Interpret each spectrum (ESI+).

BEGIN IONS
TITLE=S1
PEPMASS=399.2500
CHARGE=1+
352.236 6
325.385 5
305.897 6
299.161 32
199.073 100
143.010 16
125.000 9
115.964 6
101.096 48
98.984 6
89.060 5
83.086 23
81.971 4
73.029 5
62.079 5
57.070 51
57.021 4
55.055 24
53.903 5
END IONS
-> Best structure, with high confidence: Tri(butoxyethyl)phosphate, CCCCOCCOP(=O)(OCCOCCCC)OCCOCCCC (C18H39O7P, [M+H]+). Class: Organic phosphoric acids and derivatives. Elutes at 6.3 min.
Possible structures for C18H39O7P [M+H]+ (probability): 0.96 Tri(butoxyethyl)phosphate, CCCCOCCOP(=O)(OCCOCCCC)OCCOCCCC; 0.04 none of these

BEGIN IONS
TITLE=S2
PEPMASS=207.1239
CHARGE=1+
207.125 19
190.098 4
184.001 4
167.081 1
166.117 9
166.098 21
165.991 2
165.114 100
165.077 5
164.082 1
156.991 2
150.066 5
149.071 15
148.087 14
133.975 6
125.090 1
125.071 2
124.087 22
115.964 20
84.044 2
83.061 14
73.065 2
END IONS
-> Ion formula C10H15N4O+; adduct and structure open. Elutes at 6.3 min.

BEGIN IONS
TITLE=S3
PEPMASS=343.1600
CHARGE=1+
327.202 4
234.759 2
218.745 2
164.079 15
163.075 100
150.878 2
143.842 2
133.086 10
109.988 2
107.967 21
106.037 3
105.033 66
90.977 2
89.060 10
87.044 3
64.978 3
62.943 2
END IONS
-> Not annotated. Elutes at 6.4 min.

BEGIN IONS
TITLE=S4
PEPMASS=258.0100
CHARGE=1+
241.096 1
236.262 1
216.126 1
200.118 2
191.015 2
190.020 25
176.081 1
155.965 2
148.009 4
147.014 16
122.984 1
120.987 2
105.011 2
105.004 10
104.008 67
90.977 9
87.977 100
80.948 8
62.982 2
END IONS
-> No confident match or formula. Elutes at 6.6 min.

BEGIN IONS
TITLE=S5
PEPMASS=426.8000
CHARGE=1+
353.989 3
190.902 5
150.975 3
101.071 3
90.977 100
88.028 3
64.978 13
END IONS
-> No confident match or formula. Elutes at 6.9 min.

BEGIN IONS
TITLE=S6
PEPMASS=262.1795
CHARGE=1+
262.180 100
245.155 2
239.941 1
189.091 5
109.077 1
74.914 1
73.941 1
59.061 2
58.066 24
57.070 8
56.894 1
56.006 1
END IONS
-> Ion formula C16H24NO2+; adduct and structure open. Elutes at 7.0 min.

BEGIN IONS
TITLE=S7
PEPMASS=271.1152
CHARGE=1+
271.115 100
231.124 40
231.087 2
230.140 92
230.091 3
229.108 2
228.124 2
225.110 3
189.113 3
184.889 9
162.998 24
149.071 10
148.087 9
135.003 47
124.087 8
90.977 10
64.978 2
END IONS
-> Unknown. Elutes at 7.0 min.

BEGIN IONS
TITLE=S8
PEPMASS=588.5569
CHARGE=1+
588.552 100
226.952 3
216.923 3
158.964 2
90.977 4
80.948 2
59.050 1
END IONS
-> Unknown. Elutes at 7.0 min.

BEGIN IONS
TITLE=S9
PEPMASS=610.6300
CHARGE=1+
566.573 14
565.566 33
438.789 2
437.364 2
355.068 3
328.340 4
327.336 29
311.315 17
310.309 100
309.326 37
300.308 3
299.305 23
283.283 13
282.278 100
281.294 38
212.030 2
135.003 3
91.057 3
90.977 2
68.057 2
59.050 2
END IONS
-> Unknown. Elutes at 7.1 min.

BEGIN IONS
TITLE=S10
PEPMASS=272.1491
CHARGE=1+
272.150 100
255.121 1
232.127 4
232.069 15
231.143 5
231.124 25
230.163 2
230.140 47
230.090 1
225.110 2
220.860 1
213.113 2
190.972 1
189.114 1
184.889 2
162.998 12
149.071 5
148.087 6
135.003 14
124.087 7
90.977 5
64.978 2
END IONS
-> Unknown. Elutes at 7.1 min.

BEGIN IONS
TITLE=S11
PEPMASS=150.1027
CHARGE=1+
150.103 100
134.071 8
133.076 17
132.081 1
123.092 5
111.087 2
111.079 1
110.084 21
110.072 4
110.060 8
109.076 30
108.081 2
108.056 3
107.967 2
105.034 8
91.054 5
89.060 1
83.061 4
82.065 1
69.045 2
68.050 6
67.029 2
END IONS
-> Ion formula C8H12N3+; adduct and structure open. Elutes at 7.1 min.

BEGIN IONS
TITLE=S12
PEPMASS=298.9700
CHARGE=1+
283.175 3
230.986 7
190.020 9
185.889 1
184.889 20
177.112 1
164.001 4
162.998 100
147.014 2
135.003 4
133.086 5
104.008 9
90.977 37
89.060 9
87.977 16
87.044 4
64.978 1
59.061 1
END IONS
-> No annotation. Elutes at 7.5 min.

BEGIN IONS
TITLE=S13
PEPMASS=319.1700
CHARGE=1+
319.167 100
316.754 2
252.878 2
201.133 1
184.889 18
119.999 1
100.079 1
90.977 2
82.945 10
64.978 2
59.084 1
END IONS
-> Unknown. Elutes at 7.5 min.

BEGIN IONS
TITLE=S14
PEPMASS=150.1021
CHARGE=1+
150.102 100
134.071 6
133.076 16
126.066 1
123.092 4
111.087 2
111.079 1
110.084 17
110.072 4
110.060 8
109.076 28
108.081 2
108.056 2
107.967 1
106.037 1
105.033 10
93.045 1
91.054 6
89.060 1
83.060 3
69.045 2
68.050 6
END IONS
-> Ion formula C8H12N3+; adduct and structure open. Elutes at 7.6 min.

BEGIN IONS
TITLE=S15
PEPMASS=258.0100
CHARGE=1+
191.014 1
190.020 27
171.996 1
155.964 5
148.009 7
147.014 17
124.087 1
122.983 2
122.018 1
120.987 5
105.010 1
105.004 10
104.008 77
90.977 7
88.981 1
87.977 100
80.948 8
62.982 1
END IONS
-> No annotation. Elutes at 7.6 min.

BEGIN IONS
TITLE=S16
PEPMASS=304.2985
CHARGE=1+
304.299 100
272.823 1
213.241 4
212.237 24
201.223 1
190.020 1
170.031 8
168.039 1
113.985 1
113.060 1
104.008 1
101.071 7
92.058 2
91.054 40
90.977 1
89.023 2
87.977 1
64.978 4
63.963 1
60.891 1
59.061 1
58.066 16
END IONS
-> Benzododecinium, CCCCCCCCCCCC[N+](C)(C)Cc1ccccc1 or a close isomer (C21H38N, [M]+). Class: Benzene and substituted derivatives. Elutes at 7.6 min.
Possible structures for C21H38N [M]+ (probability): 0.95 Benzododecinium, CCCCCCCCCCCC[N+](C)(C)Cc1ccccc1; 0.05 none of these

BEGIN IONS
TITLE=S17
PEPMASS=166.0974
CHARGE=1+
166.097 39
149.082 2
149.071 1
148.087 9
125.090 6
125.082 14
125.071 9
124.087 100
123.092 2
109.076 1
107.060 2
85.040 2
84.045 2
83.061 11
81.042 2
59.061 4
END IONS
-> Likely formula C8H11N3O ([M+H]+, ion C8H12N3O+). Elutes at 7.7 min.
Possible structures for C8H11N3O [M+H]+ (probability): 0.09 N-(2,5-dimethylpyrimidin-4-yl)acetamide, CC(=O)Nc1nc(C)ncc1C (in silico); 0.04 CC(=O)Nc1cnc(C)nc1C (in silico); 0.04 CC(=O)Nc1nc(C)cnc1C (in silico); 0.83 none of these

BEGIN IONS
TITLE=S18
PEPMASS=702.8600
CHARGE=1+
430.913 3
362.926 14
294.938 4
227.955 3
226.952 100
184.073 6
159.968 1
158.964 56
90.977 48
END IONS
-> Not annotated. Elutes at 7.7 min.

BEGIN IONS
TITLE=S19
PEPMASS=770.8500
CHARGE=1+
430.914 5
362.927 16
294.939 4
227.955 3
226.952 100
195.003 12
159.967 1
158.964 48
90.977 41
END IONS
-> Unassigned. Elutes at 7.7 min.

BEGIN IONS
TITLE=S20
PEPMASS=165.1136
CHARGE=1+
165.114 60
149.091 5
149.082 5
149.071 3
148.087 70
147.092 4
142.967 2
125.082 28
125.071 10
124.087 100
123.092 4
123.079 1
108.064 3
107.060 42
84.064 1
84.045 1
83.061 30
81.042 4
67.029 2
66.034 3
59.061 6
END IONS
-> Ion formula C8H13N4+; adduct and structure open. Elutes at 7.7 min.

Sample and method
Organism: Homo sapiens
Mass spectrometer: Q Exactive
Time: day 3
Extract: ethanol-water (9:1)
Method: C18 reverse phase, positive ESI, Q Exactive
Material: arm skin swab
Accession: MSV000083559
